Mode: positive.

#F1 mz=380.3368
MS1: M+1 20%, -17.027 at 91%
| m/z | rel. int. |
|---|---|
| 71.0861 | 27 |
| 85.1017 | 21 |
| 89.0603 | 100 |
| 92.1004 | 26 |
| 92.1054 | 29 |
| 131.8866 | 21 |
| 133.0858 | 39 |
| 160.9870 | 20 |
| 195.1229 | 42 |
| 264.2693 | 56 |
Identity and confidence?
The ion is C20H46NO5+. Class: Organooxygen compounds. (p = 0.98). RT 75 s. Energy setting: 30.
Peak formulas, by exact mass: m/z 71.0861 C5H11+; m/z 85.1017 C6H13+; m/z 195.1229 C8H19O5+; m/z 264.2693 C18H34N+

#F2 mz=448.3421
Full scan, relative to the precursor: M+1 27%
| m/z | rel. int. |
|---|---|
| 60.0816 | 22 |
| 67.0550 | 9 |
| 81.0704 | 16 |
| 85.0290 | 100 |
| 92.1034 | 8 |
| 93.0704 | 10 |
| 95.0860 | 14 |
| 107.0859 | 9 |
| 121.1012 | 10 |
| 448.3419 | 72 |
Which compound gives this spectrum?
C27H45NO4, seen as [M+H]+: CAR 20:4. (acylcarnitine). RT 89 s. Energy setting: 30.
Peak formulas, by exact mass: m/z 60.0816 C3H10N+; m/z 67.0550 C5H7+; m/z 81.0704 C6H9+; m/z 85.0290 C4H5O2+; m/z 93.0704 C7H9+; m/z 95.0860 C7H11+; m/z 107.0859 C8H11+; m/z 121.1012 C9H13+; m/z 448.3419 precursor

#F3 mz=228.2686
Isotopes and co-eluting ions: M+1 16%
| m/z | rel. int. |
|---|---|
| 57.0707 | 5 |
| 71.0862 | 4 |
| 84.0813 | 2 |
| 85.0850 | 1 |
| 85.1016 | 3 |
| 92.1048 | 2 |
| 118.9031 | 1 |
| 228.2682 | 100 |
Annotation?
The ion is C15H34N+. Class: Organonitrogen compounds. (p = 1.00). RT 85 s. Energy setting: 30.
Peak formulas, by exact mass: m/z 57.0707 C4H9+; m/z 71.0862 C5H11+; m/z 85.1016 C6H13+; m/z 228.2682 precursor

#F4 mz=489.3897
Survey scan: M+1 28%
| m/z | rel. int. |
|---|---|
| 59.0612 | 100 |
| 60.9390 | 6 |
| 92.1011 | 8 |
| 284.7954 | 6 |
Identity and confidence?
The ion is C26H53N2O6+. This ion alone may not settle the call. (p = 0.92). RT 75 s. Energy setting: 30.
Peak formulas, by exact mass: m/z 59.0612 C2H7N2+

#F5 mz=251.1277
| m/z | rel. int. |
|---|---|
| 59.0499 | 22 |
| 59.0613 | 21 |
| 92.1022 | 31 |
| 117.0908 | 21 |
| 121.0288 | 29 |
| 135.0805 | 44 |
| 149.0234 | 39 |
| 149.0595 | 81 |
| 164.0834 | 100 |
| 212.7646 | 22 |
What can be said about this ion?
The ion is C14H19O4+. (p = 0.96). RT 56 s. Energy setting: 30.
Peak formulas, by exact mass: m/z 59.0499 C3H7O+; m/z 117.0908 C6H13O2+; m/z 121.0288 C7H5O2+; m/z 135.0805 C9H11O+; m/z 149.0234 C8H5O3+; m/z 149.0595 C9H9O2+; m/z 164.0834 C10H12O2+•

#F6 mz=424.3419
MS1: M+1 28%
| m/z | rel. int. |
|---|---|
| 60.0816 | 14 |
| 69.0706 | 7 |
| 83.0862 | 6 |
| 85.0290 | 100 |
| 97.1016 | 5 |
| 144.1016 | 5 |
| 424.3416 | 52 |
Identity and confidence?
The ion is C25H46NO4+. Class: Fatty Acyls. (p = 1.00). RT 89 s. Energy setting: 30.
Peak formulas, by exact mass: m/z 60.0816 C3H10N+; m/z 69.0706 C5H9+; m/z 83.0862 C6H11+; m/z 85.0290 C4H5O2+; m/z 97.1016 C7H13+; m/z 144.1016 C7H14NO2+; m/z 424.3416 precursor

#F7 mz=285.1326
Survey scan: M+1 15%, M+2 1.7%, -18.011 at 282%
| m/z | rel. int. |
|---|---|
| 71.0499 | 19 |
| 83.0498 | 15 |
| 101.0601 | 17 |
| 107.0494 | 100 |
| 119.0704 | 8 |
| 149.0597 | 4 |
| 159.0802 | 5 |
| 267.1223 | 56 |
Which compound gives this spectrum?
Ion C14H21O6+, likely [M+H]+ of C14H20O6; structure open. Class: Fatty Acyls. (p = 1.00). RT 46 s. Energy setting: 30.
Peak formulas, by exact mass: m/z 71.0499 C4H7O+; m/z 83.0498 C5H7O+; m/z 101.0601 C5H9O2+; m/z 107.0494 C7H7O+; m/z 119.0704 C5H11O3+; m/z 149.0597 C9H9O2+; m/z 159.0802 C11H11O+
Structure candidates for C14H20O6 [M+H]+, most likely first: O=C(CCc1ccc(O)cc1)OCC(CO)(CO)CO (in silico): 0.18; none of these: 0.82

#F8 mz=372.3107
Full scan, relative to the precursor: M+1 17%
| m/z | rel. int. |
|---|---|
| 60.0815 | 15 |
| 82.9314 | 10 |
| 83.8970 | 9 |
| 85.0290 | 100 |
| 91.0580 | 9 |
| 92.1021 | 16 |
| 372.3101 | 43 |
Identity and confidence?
The ion is C21H42NO4+. Class: Fatty Acyls. (p = 0.99). RT 74 s. Energy setting: 30.
Peak formulas, by exact mass: m/z 60.0815 C3H10N+; m/z 85.0290 C4H5O2+; m/z 372.3101 precursor

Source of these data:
Organism: Homo sapiens
Instrument: Thermo Q Exactive Orbitrap
Sample metadata: extract: MeOH:MeCN:H2O (5:3:2); method: lipidomics, positive mode; material: cultured CD34+-derived reticulocytes
Data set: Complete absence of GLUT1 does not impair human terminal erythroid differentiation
